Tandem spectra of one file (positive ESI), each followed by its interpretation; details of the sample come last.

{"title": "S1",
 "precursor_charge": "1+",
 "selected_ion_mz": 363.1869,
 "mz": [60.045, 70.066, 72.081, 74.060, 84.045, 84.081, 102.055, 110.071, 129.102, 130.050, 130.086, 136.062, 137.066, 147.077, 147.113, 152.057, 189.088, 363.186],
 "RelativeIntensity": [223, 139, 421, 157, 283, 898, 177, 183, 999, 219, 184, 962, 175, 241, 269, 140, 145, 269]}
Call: C14H27N4O7+; most likely C14H26N4O7 as [M+H]+. No structure assigned. Eluted at 0.3 min.
Peak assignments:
m/z 363.186 precursor
m/z 189.088 C7H13N2O4+
m/z 147.113 C6H15N2O2+
m/z 147.077 C5H11N2O3+
m/z 130.086 C6H12NO2+
m/z 130.050 C5H8NO3+
m/z 110.071 C5H8N3+
m/z 102.055 C4H8NO2+
m/z 84.081 C5H10N+
m/z 84.045 C4H6NO+
m/z 74.060 C3H8NO+
m/z 72.081 C4H10N+
m/z 70.066 C4H8N+
m/z 60.045 C2H6NO+
Chance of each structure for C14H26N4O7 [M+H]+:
0.15 Ser-Glu-Lys, NCCCCC(NC(=O)C(CCC(=O)O)NC(=O)C(N)CO)C(=O)O
0.85 none of these

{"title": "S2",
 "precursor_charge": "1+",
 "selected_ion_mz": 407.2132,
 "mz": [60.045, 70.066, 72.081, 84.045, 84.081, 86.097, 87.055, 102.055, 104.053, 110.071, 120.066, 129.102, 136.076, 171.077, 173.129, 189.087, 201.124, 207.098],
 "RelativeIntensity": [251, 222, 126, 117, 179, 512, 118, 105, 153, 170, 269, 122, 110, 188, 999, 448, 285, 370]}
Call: C16H31N4O8+; most likely C16H30N4O8 as [M+H]+. No structure assigned. Likely class: Polypeptides. Eluted at 0.5 min.
Peak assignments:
m/z 207.098 C7H15N2O5+
m/z 201.124 C9H17N2O3+
m/z 189.087 C7H13N2O4+
m/z 173.129 C8H17N2O2+
m/z 171.077 C7H11N2O3+
m/z 136.076 C8H10NO+
m/z 120.066 C4H10NO3+
m/z 110.071 C5H8N3+
m/z 102.055 C4H8NO2+
m/z 87.055 C3H7N2O+
m/z 86.097 C5H12N+
m/z 84.081 C5H10N+
m/z 84.045 C4H6NO+
m/z 72.081 C4H10N+
m/z 70.066 C4H8N+
m/z 60.045 C2H6NO+
Chance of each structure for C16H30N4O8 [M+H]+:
0.12 CC(C)CC(NC(=O)C(N)CO)C(=O)NC(CO)C(=O)NC(C(=O)O)C(C)O (in silico)
0.88 none of these

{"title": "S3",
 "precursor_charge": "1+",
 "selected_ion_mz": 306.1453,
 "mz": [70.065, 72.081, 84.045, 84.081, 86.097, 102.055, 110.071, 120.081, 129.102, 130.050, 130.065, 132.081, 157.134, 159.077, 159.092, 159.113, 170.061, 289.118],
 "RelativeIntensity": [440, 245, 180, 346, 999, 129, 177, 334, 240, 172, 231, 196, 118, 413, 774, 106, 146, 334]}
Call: Best ion formula, uncertain: C15H20N3O4+. Eluted at 0.7 min.
Peak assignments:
m/z 289.118 C15H17N2O4+
m/z 170.061 C11H8NO+
m/z 159.113 C7H15N2O2+
m/z 159.092 C10H11N2+
m/z 159.077 C6H11N2O3+
m/z 132.081 C9H10N+
m/z 130.065 C9H8N+
m/z 130.050 C5H8NO3+
m/z 120.081 C8H10N+
m/z 110.071 C5H8N3+
m/z 102.055 C4H8NO2+
m/z 86.097 C5H12N+
m/z 84.081 C5H10N+
m/z 84.045 C4H6NO+
m/z 72.081 C4H10N+
m/z 70.065 C4H8N+

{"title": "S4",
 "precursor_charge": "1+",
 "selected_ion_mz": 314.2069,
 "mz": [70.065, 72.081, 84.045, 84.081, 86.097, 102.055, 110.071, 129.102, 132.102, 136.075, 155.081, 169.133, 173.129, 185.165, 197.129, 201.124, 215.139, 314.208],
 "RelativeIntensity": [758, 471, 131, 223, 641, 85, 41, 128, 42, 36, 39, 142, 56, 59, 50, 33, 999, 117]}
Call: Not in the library, but it fragments like H-Pro-Val-OH (CC(C)C(NC(=O)C1CCCN1)C(=O)O) offset by +99.0684 = +C5H9NO. Likely C15H27N3O4, observed as [M+H]+. The scaffold is a hypothesis. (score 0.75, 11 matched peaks). Eluted at 1.1 min.
Peak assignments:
m/z 314.208 precursor
m/z 215.139 C10H19N2O3+
m/z 185.165 C10H21N2O+
m/z 173.129 C8H17N2O2+
m/z 169.133 C9H17N2O+
m/z 110.071 C5H8N3+
m/z 86.097 C5H12N+
m/z 84.081 C5H10N+
m/z 84.045 C4H6NO+
m/z 72.081 C4H10N+
m/z 70.065 C4H8N+

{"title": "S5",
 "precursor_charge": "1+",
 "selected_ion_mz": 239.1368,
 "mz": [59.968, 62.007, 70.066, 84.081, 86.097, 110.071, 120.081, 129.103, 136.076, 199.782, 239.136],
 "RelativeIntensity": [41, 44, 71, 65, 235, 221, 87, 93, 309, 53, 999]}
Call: C10H20N2NaO3+; most likely C10H20N2O3 as [M+Na]+. No structure assigned. Likely class: Carboxylic acids and derivatives. This ion alone may not settle the call. Eluted at 2.0 min.
Peak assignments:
m/z 239.136 precursor
m/z 136.076 C8H10NO+
m/z 120.081 C8H10N+
m/z 86.097 C5H12N+
m/z 84.081 C5H10N+
m/z 70.066 C4H8N+

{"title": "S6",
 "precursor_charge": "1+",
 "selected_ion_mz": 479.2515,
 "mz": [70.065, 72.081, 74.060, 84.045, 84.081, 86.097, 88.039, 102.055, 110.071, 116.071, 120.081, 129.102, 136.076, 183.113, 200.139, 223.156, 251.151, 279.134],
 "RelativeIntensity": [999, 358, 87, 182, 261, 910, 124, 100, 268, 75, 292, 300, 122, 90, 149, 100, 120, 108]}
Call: C23H35N4O7+; most likely C23H34N4O7 as [M+H]+. No structure assigned. Eluted at 2.5 min.
Peak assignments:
m/z 279.134 C14H19N2O4+
m/z 251.151 C12H19N4O2+
m/z 223.156 C11H19N4O+
m/z 200.139 C9H18N3O2+
m/z 183.113 C9H15N2O2+
m/z 136.076 C8H10NO+
m/z 120.081 C8H10N+
m/z 116.071 C5H10NO2+
m/z 110.071 C5H8N3+
m/z 102.055 C4H8NO2+
m/z 88.039 C3H6NO2+
m/z 86.097 C5H12N+
m/z 84.081 C5H10N+
m/z 84.045 C4H6NO+
m/z 74.060 C3H8NO+
m/z 72.081 C4H10N+
m/z 70.065 C4H8N+

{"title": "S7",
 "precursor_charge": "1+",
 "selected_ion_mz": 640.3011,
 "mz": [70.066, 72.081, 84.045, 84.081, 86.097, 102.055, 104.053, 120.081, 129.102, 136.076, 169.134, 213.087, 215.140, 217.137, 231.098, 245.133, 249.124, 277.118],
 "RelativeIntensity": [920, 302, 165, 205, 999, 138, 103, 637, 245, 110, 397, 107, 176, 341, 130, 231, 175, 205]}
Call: C29H46N5O9S+; most likely C29H45N5O9S as [M+H]+. No structure assigned. Eluted at 3.0 min.
Peak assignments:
m/z 277.118 C14H17N2O4+
m/z 249.124 C13H17N2O3+
m/z 231.098 C9H15N2O5+
m/z 217.137 C10H21N2OS+
m/z 215.140 C10H19N2O3+
m/z 213.087 C9H13N2O4+
m/z 169.134 C9H17N2O+
m/z 136.076 C8H10NO+
m/z 120.081 C8H10N+
m/z 104.053 C4H10NS+
m/z 102.055 C4H8NO2+
m/z 86.097 C5H12N+
m/z 84.081 C5H10N+
m/z 84.045 C4H6NO+
m/z 72.081 C4H10N+
m/z 70.066 C4H8N+

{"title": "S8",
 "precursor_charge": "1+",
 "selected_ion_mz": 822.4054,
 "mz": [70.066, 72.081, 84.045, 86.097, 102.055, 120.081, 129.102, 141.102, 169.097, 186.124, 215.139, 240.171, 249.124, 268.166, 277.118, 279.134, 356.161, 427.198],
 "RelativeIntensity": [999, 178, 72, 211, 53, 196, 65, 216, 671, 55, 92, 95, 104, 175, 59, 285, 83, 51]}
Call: Ion formula C41H56N7O11+; adduct and structure open. Likely class: Carboxylic acids and derivatives. Eluted at 3.3 min.
Peak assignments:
m/z 427.198 C22H27N4O5+
m/z 279.134 C14H19N2O4+
m/z 277.118 C14H17N2O4+
m/z 268.166 C13H22N3O3+
m/z 249.124 C13H17N2O3+
m/z 240.171 C12H22N3O2+
m/z 215.139 C10H19N2O3+
m/z 186.124 C8H16N3O2+
m/z 169.097 C8H13N2O2+
m/z 141.102 C7H13N2O+
m/z 120.081 C8H10N+
m/z 102.055 C4H8NO2+
m/z 86.097 C5H12N+
m/z 84.045 C4H6NO+
m/z 72.081 C4H10N+
m/z 70.066 C4H8N+

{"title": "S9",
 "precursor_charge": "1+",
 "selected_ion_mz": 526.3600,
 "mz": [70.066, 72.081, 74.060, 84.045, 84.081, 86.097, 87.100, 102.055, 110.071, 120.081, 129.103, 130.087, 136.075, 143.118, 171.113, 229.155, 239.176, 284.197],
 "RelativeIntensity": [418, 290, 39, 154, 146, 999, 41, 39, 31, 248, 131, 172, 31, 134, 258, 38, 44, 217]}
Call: Ion formula C26H48N5O6+; adduct and structure open. Eluted at 3.7 min.
Peak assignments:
m/z 284.197 C14H26N3O3+
m/z 239.176 C13H23N2O2+
m/z 171.113 C8H15N2O2+
m/z 143.118 C7H15N2O+
m/z 130.087 C6H12NO2+
m/z 120.081 C8H10N+
m/z 86.097 C5H12N+
m/z 84.081 C5H10N+
m/z 84.045 C4H6NO+
m/z 72.081 C4H10N+
m/z 70.066 C4H8N+

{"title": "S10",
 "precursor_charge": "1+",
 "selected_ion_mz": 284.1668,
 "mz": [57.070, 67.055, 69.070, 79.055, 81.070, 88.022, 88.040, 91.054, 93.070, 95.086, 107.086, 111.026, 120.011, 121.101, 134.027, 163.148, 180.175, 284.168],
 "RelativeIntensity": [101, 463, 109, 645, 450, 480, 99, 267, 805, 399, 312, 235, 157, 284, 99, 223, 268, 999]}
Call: Ion formula C15H26NO2S+; adduct and structure open. Eluted at 5.0 min.
Peak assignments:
m/z 284.168 precursor
m/z 180.175 C12H22N+
m/z 163.148 C12H19+
m/z 134.027 C4H8NO2S+
m/z 121.101 C9H13+
m/z 120.011 C3H6NO2S+
m/z 111.026 C6H7S+
m/z 107.086 C8H11+
m/z 95.086 C7H11+
m/z 93.070 C7H9+
m/z 91.054 C7H7+
m/z 88.040 C3H6NO2+
m/z 88.022 C3H6NS+
m/z 81.070 C6H9+
m/z 79.055 C6H7+
m/z 69.070 C5H9+
m/z 67.055 C5H7+
m/z 57.070 C4H9+

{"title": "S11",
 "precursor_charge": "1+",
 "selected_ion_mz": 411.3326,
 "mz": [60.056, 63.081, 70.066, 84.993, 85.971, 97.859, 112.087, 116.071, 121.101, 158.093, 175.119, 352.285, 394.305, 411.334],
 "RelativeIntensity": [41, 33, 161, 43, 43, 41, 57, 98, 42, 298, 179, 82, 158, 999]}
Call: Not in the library, but it fragments like C14:0 N-Acyl Arginine (CCCCCCCCCCCCCC(=O)NC(CCCN=C(N)N)C(=O)O) offset by +26.0157 = +C2H2. That gives C22H42N4O3 ([M+H]+). Treat the relationship as a lead only. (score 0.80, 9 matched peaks). Eluted at 5.6 min.
Peak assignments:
m/z 411.334 precursor
m/z 352.285 C21H38NO3+
m/z 175.119 C6H15N4O2+
m/z 158.093 C6H12N3O2+
m/z 121.101 C9H13+
m/z 116.071 C5H10NO2+
m/z 112.087 C5H10N3+
m/z 70.066 C4H8N+

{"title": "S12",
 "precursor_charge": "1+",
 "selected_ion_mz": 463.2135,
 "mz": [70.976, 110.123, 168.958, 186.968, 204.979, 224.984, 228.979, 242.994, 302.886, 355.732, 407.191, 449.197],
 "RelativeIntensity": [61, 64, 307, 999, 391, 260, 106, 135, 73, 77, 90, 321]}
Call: No annotation. Eluted at 7.1 min.

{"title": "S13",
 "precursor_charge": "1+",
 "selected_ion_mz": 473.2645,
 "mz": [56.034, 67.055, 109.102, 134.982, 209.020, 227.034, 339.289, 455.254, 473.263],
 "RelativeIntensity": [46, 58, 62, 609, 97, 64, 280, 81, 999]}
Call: C22H43NaO7P+; most likely C22H43O7P as [M+Na]+. No structure assigned. Likely class: Glycerophospholipids. Eluted at 7.4 min.
Peak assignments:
m/z 473.263 precursor
m/z 455.254 C22H41NaO6P+
m/z 339.289 C21H39O3+
m/z 209.020 C4H11NaO6P+
m/z 134.982 CH5NaO4P+
m/z 109.102 C8H13+
m/z 67.055 C5H7+
Chance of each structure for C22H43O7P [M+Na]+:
0.30 CCCCCCCCC=CCCCCCCCC(=O)OCC(O)COP(=O)(O)OC
0.07 CCCCCCCCC=CCCCCCCCC(=O)OC(CO)COP(=O)(O)OC
0.63 none of these

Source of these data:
Species: Mus musculus
MS platform: Q Exactive
Extract: methanol-water (1:1)
Method: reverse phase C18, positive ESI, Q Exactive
Dataset: ABX 3D Mouse Plates 1-16
Keywords: 3DMouse
